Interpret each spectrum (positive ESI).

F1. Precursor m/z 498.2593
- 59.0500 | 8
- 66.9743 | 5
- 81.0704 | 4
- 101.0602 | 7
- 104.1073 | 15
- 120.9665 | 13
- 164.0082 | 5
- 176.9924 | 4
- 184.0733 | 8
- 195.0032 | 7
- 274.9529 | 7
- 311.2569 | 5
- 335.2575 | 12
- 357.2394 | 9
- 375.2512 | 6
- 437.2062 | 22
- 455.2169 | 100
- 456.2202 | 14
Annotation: Composition C23H42NNaO7P+; not identified further. RT 1196 s.
Peak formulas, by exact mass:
m/z 59.0500 C3H7O+
m/z 81.0704 C6H9+
m/z 101.0602 C5H9O2+
m/z 104.1073 C5H14NO+
m/z 164.0082 C2H8NNaO4P+
m/z 176.9924 C3H7NaO5P+
m/z 195.0032 C3H9NaO6P+
m/z 311.2569 C17H36NaO3+ (C6H6NO4P lost)
m/z 335.2575 C19H36NaO3+ (C4H6NO4P lost)
m/z 375.2512 C21H36NaO4+ (C2H6NO3P lost)
m/z 437.2062 C21H35NaO6P+ (C2H7NO lost)
m/z 455.2169 C21H37NaO7P+ (C2H5N lost)

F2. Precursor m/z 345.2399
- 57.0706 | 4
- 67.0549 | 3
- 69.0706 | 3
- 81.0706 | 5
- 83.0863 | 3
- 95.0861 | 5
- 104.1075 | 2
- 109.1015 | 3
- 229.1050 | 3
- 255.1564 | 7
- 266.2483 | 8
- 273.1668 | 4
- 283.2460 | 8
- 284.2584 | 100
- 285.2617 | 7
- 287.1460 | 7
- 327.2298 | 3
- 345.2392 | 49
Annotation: No annotation. RT 1200 s.

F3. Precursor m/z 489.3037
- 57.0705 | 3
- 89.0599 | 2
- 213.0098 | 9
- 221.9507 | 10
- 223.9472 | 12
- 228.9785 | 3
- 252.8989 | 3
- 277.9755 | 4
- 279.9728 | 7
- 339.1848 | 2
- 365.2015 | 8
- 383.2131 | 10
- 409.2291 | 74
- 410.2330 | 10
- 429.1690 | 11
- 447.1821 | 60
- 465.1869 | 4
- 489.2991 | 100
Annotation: No annotation. RT 1200 s.

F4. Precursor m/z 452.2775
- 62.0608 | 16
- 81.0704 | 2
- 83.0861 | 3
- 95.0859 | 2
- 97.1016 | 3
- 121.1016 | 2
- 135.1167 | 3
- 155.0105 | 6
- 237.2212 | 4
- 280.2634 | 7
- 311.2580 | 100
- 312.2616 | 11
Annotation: LPE 16:1, C21H42NO7P, [M+H]+; lysophosphatidylethanolamine by its class-specific fragments. RT 1204 s.
Peak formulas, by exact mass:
m/z 62.0608 C2H8NO+
m/z 155.0105 C3H8O5P+
m/z 280.2634 C18H34NO+ (C3H9O6P lost)
m/z 311.2580 C19H35O3+ (C2H8NO4P lost)

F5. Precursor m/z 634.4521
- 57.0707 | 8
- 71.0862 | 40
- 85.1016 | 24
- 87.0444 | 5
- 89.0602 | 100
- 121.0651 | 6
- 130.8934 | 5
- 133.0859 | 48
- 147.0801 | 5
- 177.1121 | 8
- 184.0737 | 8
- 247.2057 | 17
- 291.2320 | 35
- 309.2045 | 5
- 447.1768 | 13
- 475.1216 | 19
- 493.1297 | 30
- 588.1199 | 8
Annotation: [M+NH4]+ of C33H60O10. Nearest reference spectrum Nonoxynol-9, C(CCCCCCC)Cc1ccc(OCCOCCOCCOCCOCCOCCOCCOCCOCCO)cc1; the fit is partial, so an isomer is as likely. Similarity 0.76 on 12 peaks. RT 1205 s.
Peak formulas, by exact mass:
m/z 57.0707 C4H9+
m/z 71.0862 C5H11+
m/z 85.1016 C6H13+
m/z 87.0444 C4H7O2+
m/z 89.0602 C4H9O2+
m/z 121.0651 C8H9O+
m/z 133.0859 C6H13O3+
m/z 147.0801 C10H11O+
m/z 177.1121 C8H17O4+
m/z 247.2057 C17H27O+
m/z 291.2320 C19H31O2+

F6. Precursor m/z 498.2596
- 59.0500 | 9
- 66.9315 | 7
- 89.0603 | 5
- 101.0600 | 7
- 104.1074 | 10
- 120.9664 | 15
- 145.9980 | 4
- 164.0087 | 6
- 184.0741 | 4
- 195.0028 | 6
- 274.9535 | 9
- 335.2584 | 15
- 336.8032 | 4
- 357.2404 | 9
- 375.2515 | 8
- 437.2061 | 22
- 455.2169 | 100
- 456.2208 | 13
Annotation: [M+Na]+ of LPE 18:3, C23H42NO7P. RT 1208 s.
Peak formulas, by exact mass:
m/z 59.0500 C3H7O+
m/z 89.0603 C4H9O2+
m/z 101.0600 C5H9O2+
m/z 104.1074 C5H14NO+
m/z 145.9980 C2H6NNaO3P+
m/z 164.0087 C2H8NNaO4P+
m/z 195.0028 C3H9NaO6P+
m/z 335.2584 C21H35O3+ (C2H7NNaO4P lost)
m/z 357.2404 C21H34NaO3+ (C2H8NO4P lost)
m/z 375.2515 C21H36NaO4+ (C2H6NO3P lost)
m/z 437.2061 C21H35NaO6P+ (C2H7NO lost)
m/z 455.2169 C21H37NaO7P+ (C2H5N lost)

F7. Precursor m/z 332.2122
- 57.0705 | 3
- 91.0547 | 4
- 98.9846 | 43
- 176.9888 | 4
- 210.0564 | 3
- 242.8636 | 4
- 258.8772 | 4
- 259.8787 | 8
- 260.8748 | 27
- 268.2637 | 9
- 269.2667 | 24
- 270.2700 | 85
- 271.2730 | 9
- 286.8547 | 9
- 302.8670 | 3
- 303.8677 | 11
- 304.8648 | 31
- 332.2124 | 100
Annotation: No annotation. RT 1208 s.

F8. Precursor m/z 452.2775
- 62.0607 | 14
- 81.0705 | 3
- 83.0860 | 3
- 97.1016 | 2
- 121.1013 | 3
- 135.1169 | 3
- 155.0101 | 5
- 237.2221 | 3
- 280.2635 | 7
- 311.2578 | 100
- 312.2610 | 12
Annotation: Lipid: LPE 16:1 (C21H42NO7P, [M+H]+). RT 1209 s.
Peak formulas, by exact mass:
m/z 62.0607 C2H8NO+
m/z 155.0101 C3H8O5P+
m/z 280.2635 C18H34NO+ (C3H9O6P lost)
m/z 311.2578 C19H35O3+ (C2H8NO4P lost)

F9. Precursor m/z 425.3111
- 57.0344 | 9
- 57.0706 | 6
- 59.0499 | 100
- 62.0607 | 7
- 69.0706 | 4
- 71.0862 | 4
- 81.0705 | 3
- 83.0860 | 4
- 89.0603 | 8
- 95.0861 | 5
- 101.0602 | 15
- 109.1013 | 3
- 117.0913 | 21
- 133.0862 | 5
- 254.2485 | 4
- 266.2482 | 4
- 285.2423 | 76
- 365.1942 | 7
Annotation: [M+H]+ of C21H44O8: PPG (7), CC(O)COC(C)COC(C)COC(C)COC(C)COC(C)COC(C)CO, or an isomer much like it. Likely class: Organooxygen compounds. RT 1211 s.
Chance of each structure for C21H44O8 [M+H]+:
0.27 PPG (7), CC(O)COC(C)COC(C)COC(C)COC(C)COC(C)COC(C)CO
0.06 CC(O)COCC(C)OCC(C)OCC(C)OCC(C)OCC(C)OCC(C)O
0.67 other
Peak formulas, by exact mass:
m/z 57.0344 C3H5O+
m/z 57.0706 C4H9+
m/z 59.0499 C3H7O+
m/z 71.0862 C5H11+
m/z 89.0603 C4H9O2+
m/z 95.0861 C7H11+
m/z 101.0602 C5H9O2+
m/z 117.0913 C6H13O2+
m/z 133.0862 C6H13O3+

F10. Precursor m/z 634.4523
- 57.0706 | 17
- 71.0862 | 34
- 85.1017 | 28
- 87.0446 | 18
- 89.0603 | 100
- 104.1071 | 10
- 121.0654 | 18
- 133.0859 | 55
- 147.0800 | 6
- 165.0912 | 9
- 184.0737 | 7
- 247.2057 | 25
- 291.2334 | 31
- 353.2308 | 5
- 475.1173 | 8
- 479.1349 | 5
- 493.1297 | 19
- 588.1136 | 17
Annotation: Composition C33H64NO10+; not identified further. RT 1213 s.
Peak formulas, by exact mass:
m/z 57.0706 C4H9+
m/z 71.0862 C5H11+
m/z 85.1017 C6H13+
m/z 87.0446 C4H7O2+
m/z 89.0603 C4H9O2+
m/z 121.0654 C8H9O+
m/z 133.0859 C6H13O3+
m/z 147.0800 C10H11O+
m/z 165.0912 C10H13O2+
m/z 247.2057 C17H27O+
m/z 291.2334 C19H31O2+

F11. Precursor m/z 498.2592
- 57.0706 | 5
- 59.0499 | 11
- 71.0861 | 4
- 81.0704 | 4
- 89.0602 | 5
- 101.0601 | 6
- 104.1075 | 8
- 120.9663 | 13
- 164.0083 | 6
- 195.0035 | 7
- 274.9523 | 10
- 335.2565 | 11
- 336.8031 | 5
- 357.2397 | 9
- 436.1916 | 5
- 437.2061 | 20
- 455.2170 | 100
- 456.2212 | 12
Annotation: [M+Na]+ of LPE 18:3, C23H42NO7P. RT 1214 s.
Peak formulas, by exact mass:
m/z 57.0706 C4H9+
m/z 59.0499 C3H7O+
m/z 81.0704 C6H9+
m/z 89.0602 C4H9O2+
m/z 101.0601 C5H9O2+
m/z 104.1075 C5H14NO+
m/z 164.0083 C2H8NNaO4P+
m/z 195.0035 C3H9NaO6P+
m/z 335.2565 C19H36NaO3+ (C4H6NO4P lost)
m/z 357.2397 C21H34NaO3+ (C2H8NO4P lost)
m/z 437.2061 C21H35NaO6P+ (C2H7NO lost)
m/z 455.2170 C21H37NaO7P+ (C2H5N lost)

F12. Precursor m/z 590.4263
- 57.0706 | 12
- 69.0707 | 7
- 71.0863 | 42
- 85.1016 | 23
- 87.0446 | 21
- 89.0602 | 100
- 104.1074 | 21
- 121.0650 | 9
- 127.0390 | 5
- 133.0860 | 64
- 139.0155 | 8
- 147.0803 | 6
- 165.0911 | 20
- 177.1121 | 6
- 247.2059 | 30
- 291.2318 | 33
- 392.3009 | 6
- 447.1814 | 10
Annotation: Composition C31H60NO9+; not identified further. Likely class: Phenol ethers. RT 1215 s.
Peak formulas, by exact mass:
m/z 57.0706 C4H9+
m/z 69.0707 C5H9+
m/z 71.0863 C5H11+
m/z 85.1016 C6H13+
m/z 87.0446 C4H7O2+
m/z 121.0650 C8H9O+
m/z 127.0390 C6H7O3+
m/z 147.0803 C10H11O+
m/z 165.0911 C10H13O2+
m/z 247.2059 C17H27O+
m/z 291.2318 C19H31O2+
m/z 392.3009 C20H42NO6+ (C11H18O3 lost)

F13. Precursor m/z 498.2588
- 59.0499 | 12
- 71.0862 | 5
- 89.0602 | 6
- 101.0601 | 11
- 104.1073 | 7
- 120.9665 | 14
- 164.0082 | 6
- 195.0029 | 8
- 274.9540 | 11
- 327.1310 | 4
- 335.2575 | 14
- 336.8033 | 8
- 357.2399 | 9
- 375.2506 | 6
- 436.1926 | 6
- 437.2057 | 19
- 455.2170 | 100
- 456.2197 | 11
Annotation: [M+Na]+ of LPE 18:3, C23H42NO7P. RT 1219 s.
Peak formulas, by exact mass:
m/z 59.0499 C3H7O+
m/z 71.0862 C5H11+
m/z 89.0602 C4H9O2+
m/z 101.0601 C5H9O2+
m/z 104.1073 C5H14NO+
m/z 164.0082 C2H8NNaO4P+
m/z 195.0029 C3H9NaO6P+
m/z 335.2575 C19H36NaO3+ (C4H6NO4P lost)
m/z 357.2399 C21H34NaO3+ (C2H8NO4P lost)
m/z 375.2506 C21H36NaO4+ (C2H6NO3P lost)
m/z 455.2170 C21H37NaO7P+ (C2H5N lost)

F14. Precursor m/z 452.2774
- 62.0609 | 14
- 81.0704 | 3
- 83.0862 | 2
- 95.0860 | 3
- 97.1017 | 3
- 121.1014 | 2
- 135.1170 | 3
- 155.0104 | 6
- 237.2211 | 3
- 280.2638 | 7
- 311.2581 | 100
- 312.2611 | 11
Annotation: Fragments are those of a lysophosphatidylethanolamine. Mass fits LPE 16:1, C21H42NO7P, as [M+H]+. RT 1221 s.
Peak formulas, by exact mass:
m/z 62.0609 C2H8NO+
m/z 155.0104 C3H8O5P+
m/z 280.2638 C18H34NO+ (C3H9O6P lost)
m/z 311.2581 C19H35O3+ (C2H8NO4P lost)

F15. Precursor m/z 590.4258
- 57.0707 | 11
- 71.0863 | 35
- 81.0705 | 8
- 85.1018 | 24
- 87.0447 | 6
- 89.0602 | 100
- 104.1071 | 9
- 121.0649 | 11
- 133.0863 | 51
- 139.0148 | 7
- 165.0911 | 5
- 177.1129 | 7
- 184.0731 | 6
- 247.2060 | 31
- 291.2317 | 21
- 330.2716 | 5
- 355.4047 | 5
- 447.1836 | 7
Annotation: Composition C31H60NO9+; not identified further. RT 1221 s.
Peak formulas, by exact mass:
m/z 57.0707 C4H9+
m/z 71.0863 C5H11+
m/z 81.0705 C6H9+
m/z 85.1018 C6H13+
m/z 87.0447 C4H7O2+
m/z 121.0649 C8H9O+
m/z 165.0911 C10H13O2+
m/z 247.2060 C17H27O+
m/z 291.2317 C19H31O2+

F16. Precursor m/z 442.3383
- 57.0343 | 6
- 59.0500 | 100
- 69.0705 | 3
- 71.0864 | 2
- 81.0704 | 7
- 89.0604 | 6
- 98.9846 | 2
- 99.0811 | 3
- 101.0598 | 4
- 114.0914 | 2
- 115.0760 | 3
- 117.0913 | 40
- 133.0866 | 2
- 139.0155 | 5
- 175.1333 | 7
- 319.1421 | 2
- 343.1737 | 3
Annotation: [M+NH4]+ of C21H44O8: PPG (7), CC(O)COC(C)COC(C)COC(C)COC(C)COC(C)COC(C)CO, or an isomer much like it. RT 1223 s.
Chance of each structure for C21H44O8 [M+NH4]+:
0.34 PPG (7), CC(O)COC(C)COC(C)COC(C)COC(C)COC(C)COC(C)CO
0.06 CC(O)COCC(C)OCC(C)OCC(C)OCC(C)OCC(C)OCC(C)O
0.60 other
Peak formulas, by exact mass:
m/z 57.0343 C3H5O+
m/z 59.0500 C3H7O+
m/z 81.0704 C6H9+
m/z 89.0604 C4H9O2+
m/z 117.0913 C6H13O2+
m/z 175.1333 C9H19O3+

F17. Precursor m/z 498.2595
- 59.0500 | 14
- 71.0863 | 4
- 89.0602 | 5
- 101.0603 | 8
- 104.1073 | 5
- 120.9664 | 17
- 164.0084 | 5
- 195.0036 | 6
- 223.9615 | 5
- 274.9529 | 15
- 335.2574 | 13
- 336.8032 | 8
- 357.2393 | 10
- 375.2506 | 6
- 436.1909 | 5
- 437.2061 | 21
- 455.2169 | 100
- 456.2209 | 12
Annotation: [M+Na]+ of LPE 18:3, C23H42NO7P. RT 1226 s.
Peak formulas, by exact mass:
m/z 59.0500 C3H7O+
m/z 71.0863 C5H11+
m/z 89.0602 C4H9O2+
m/z 101.0603 C5H9O2+
m/z 104.1073 C5H14NO+
m/z 164.0084 C2H8NNaO4P+
m/z 195.0036 C3H9NaO6P+
m/z 335.2574 C19H36NaO3+ (C4H6NO4P lost)
m/z 375.2506 C21H36NaO4+ (C2H6NO3P lost)
m/z 437.2061 C21H35NaO6P+ (C2H7NO lost)
m/z 455.2169 C21H37NaO7P+ (C2H5N lost)

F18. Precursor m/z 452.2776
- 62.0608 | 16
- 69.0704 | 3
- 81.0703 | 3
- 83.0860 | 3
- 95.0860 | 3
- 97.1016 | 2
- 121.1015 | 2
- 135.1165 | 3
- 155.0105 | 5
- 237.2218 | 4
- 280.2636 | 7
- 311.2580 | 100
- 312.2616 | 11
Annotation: [M+H]+ of LPE 16:1, C21H42NO7P (rule-based lipid annotation). RT 1226 s.
Peak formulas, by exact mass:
m/z 62.0608 C2H8NO+
m/z 155.0105 C3H8O5P+
m/z 280.2636 C18H34NO+ (C3H9O6P lost)
m/z 311.2580 C19H35O3+ (C2H8NO4P lost)

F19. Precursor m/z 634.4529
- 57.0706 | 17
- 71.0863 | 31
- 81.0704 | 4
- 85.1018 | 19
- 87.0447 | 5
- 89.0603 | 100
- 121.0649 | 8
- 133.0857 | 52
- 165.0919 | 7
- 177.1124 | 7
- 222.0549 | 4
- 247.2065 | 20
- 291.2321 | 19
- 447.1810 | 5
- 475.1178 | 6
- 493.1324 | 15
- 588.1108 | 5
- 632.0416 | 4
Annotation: Level 3: C33H60O10 | [M+NH4]+ | Nonoxynol-9 or isomer | CCCCCCCCCc1ccc(OCCOCCOCCOCCOCCOCCOCCOCCOCCO)cc1. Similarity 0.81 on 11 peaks. RT 1226 s.
Peak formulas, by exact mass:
m/z 57.0706 C4H9+
m/z 71.0863 C5H11+
m/z 85.1018 C6H13+
m/z 87.0447 C4H7O2+
m/z 89.0603 C4H9O2+
m/z 121.0649 C8H9O+
m/z 133.0857 C6H13O3+
m/z 165.0919 C10H13O2+
m/z 177.1124 C8H17O4+
m/z 247.2065 C17H27O+
m/z 291.2321 C19H31O2+

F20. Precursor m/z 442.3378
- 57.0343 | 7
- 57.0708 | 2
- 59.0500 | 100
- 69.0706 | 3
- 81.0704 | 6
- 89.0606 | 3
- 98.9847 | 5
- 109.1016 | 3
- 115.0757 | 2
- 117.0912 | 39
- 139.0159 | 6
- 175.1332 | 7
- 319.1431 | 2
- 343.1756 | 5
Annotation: [M+NH4]+ of C21H44O8: PPG (7), CC(O)COC(C)COC(C)COC(C)COC(C)COC(C)COC(C)CO, or an isomer much like it. Likely class: Organooxygen compounds. RT 1235 s.
Chance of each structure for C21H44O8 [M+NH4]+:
0.33 PPG (7), CC(O)COC(C)COC(C)COC(C)COC(C)COC(C)COC(C)CO
0.06 CC(O)COCC(C)OCC(C)OCC(C)OCC(C)OCC(C)OCC(C)O
0.61 other
Peak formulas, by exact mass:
m/z 57.0343 C3H5O+
m/z 59.0500 C3H7O+
m/z 81.0704 C6H9+
m/z 117.0912 C6H13O2+
m/z 175.1332 C9H19O3+

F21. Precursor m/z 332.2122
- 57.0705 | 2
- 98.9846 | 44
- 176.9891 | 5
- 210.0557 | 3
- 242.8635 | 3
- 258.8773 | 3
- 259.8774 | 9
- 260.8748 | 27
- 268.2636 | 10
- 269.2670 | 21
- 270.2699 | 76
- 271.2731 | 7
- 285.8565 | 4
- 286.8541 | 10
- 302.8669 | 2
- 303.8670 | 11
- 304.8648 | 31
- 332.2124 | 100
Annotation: No annotation. RT 1236 s.

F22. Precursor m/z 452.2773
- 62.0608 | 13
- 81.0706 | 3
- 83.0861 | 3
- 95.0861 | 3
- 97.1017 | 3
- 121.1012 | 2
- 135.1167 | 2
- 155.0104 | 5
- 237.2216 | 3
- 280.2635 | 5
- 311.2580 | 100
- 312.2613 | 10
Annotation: lysophosphatidylethanolamine; LPE 16:1; C21H42NO7P; [M+H]+. RT 1237 s.
Peak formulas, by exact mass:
m/z 62.0608 C2H8NO+
m/z 155.0104 C3H8O5P+
m/z 280.2635 C18H34NO+ (C3H9O6P lost)
m/z 311.2580 C19H35O3+ (C2H8NO4P lost)

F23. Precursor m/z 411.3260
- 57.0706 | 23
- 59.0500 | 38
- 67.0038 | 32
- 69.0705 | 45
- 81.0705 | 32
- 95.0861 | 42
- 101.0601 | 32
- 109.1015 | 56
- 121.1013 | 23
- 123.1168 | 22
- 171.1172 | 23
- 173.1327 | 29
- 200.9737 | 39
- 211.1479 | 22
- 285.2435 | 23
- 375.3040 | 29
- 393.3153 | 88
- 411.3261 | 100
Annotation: Composition C28H43O2+; not identified further. RT 1237 s.
Peak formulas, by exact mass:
m/z 57.0706 C4H9+
m/z 59.0500 C3H7O+
m/z 69.0705 C5H9+
m/z 81.0705 C6H9+
m/z 95.0861 C7H11+
m/z 101.0601 C5H9O2+
m/z 109.1015 C8H13+
m/z 121.1013 C9H13+
m/z 123.1168 C9H15+
m/z 171.1172 C13H15+
m/z 173.1327 C13H17+
m/z 211.1479 C16H19+
m/z 393.3153 C28H41O+ (H2O lost)
m/z 411.3261 C28H43O2+ (precursor)

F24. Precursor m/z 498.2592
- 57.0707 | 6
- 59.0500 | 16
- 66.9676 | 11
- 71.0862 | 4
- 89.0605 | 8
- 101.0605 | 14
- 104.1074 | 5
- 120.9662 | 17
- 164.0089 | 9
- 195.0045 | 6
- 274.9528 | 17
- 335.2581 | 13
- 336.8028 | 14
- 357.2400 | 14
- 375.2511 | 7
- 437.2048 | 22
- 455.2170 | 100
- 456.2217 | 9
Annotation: [M+Na]+ of LPE 18:3, C23H42NO7P. RT 1239 s.
Peak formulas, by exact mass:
m/z 57.0707 C4H9+
m/z 59.0500 C3H7O+
m/z 89.0605 C4H9O2+
m/z 101.0605 C5H9O2+
m/z 104.1074 C5H14NO+
m/z 164.0089 C2H8NNaO4P+
m/z 335.2581 C21H35O3+ (C2H7NNaO4P lost)
m/z 357.2400 C21H34NaO3+ (C2H8NO4P lost)
m/z 375.2511 C21H36NaO4+ (C2H6NO3P lost)
m/z 455.2170 C21H37NaO7P+ (C2H5N lost)

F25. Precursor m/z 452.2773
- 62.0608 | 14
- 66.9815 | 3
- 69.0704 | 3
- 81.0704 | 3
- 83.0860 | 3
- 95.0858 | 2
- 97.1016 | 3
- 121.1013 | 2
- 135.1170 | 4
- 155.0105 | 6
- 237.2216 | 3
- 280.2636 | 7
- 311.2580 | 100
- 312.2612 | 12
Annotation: [M+H]+ of LPE 16:1, C21H42NO7P (rule-based lipid annotation). RT 1243 s.
Peak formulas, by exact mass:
m/z 62.0608 C2H8NO+
m/z 155.0105 C3H8O5P+
m/z 280.2636 C18H34NO+ (C3H9O6P lost)
m/z 311.2580 C19H35O3+ (C2H8NO4P lost)

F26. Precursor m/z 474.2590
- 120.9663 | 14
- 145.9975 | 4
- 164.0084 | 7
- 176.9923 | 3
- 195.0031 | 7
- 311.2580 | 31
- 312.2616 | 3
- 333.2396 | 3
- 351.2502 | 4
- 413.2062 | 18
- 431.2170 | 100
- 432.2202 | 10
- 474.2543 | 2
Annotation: Likely formula C21H42NO7P ([M+Na]+, ion C21H42NNaO7P+). RT 1246 s.
Peak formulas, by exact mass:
m/z 145.9975 C2H6NNaO3P+
m/z 164.0084 C2H8NNaO4P+
m/z 195.0031 C3H9NaO6P+
m/z 311.2580 C19H35O3+ (C2H7NNaO4P lost)
m/z 413.2062 C19H35NaO6P+ (C2H7NO lost)
m/z 431.2170 C19H37NaO7P+ (C2H5N lost)

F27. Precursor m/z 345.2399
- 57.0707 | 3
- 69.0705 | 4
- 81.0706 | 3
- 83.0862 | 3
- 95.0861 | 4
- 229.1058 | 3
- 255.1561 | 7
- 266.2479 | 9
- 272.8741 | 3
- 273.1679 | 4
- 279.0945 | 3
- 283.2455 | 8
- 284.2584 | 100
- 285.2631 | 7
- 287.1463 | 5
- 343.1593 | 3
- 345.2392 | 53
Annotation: No confident match or formula. RT 1246 s.

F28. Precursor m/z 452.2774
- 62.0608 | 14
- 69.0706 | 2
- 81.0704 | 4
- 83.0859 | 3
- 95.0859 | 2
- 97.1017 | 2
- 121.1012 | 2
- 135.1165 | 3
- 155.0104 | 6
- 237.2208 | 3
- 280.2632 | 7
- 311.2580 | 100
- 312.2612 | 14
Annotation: Fragments are those of a lysophosphatidylethanolamine. Mass fits LPE 16:1, C21H42NO7P, as [M+H]+. RT 1248 s.
Peak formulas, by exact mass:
m/z 62.0608 C2H8NO+
m/z 155.0104 C3H8O5P+
m/z 311.2580 C19H35O3+ (C2H8NO4P lost)

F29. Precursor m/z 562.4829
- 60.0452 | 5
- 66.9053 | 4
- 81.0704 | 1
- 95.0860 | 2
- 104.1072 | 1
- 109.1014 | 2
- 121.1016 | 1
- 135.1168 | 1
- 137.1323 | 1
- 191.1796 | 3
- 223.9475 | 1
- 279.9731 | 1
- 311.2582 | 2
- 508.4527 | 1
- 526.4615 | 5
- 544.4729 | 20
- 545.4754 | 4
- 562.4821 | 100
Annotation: Likely formula C35H63NO4 ([M+H]+, ion C35H64NO4+). RT 1250 s.
Chance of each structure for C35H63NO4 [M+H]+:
0.16 35-aminobacteriohopane-31,32,33,34-tetrol, CC(CC(O)C(O)C(O)C(O)CN)C1CCC2(C)C1CCC1(C)C2CCC2C3(C)CCCC(C)(C)C3CCC21C
0.05 CC(C(O)C(O)C(O)C(O)CN)C1CCC2(C)C1CCC1(C)C2CCC2C3(C)CCC(C)C(C)(C)C3CCC21C (in silico)
0.79 other
Peak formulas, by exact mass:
m/z 60.0452 C2H6NO+
m/z 81.0704 C6H9+
m/z 95.0860 C7H11+
m/z 104.1072 C5H14NO+
m/z 109.1014 C8H13+
m/z 121.1016 C9H13+
m/z 135.1168 C10H15+
m/z 137.1323 C10H17+
m/z 191.1796 C14H23+
m/z 311.2582 C19H35O3+
m/z 508.4527 C35H58NO+ (3 H2O lost)
m/z 526.4615 C35H60NO2+ (2 H2O lost)
m/z 544.4729 C35H62NO3+ (H2O lost)
m/z 562.4821 C35H64NO4+ (precursor)

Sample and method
Sample origin: Bathymodiolus azoricus
Instrument: Q Exactive
Preparation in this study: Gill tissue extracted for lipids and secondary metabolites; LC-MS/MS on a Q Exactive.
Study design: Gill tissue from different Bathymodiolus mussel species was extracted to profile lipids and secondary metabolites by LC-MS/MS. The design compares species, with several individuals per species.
Sample: material: gill tissue
Title: Bathymodiolus comp
